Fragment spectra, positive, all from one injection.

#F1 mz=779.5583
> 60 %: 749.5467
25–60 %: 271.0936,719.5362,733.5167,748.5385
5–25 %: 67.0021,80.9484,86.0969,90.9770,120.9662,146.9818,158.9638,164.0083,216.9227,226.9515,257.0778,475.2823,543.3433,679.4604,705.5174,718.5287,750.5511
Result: Not annotated. It comes off at 4405 s.

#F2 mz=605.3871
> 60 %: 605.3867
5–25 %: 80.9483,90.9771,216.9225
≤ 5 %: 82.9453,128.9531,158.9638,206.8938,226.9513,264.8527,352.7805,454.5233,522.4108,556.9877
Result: Unassigned. It comes off at 4405 s.

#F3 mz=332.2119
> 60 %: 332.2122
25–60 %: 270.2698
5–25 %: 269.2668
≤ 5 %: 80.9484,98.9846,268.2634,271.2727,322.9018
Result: No confident match or formula. It comes off at 4408 s.

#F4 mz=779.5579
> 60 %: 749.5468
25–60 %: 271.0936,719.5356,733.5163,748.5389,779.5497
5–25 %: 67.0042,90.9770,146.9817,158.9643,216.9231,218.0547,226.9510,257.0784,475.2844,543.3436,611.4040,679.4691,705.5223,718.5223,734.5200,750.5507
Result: No confident match or formula. It comes off at 4410 s.

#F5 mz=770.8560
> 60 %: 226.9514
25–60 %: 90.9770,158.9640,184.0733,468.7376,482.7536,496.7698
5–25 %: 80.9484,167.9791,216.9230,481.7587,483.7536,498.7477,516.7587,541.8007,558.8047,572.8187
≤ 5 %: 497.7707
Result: Not annotated. It comes off at 4415 s.

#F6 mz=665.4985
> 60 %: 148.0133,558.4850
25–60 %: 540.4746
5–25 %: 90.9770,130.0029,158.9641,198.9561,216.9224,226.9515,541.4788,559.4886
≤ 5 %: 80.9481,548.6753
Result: No annotation. It comes off at 4418 s.

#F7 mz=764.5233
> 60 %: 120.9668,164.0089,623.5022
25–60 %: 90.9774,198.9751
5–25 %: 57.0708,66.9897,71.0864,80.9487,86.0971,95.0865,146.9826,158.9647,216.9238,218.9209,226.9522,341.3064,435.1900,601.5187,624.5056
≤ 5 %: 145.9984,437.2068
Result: Likely formula C41H76NO8P ([M+Na]+, ion C41H76NNaO8P+). It comes off at 4420 s.
Annotated peaks: m/z 57.0708 C4H9+; m/z 71.0864 C5H11+; m/z 86.0971 C5H12N+; m/z 95.0865 C7H11+; m/z 145.9984 C2H6NNaO3P+; m/z 146.9826 C2H5NaO4P+; m/z 164.0089 C2H8NNaO4P+; m/z 341.3064 C21H41O3+; m/z 437.2068 C21H35NaO6P+; m/z 623.5022 C39H68NaO4+

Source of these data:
Organism or sample type: Bathymodiolus gladius
MS platform: Q Exactive
Preparation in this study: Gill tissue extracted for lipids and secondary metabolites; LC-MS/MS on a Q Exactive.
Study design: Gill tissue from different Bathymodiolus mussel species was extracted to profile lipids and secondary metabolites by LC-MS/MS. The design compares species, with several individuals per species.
Material: gill tissue
Dataset: Bathymodiolus comp
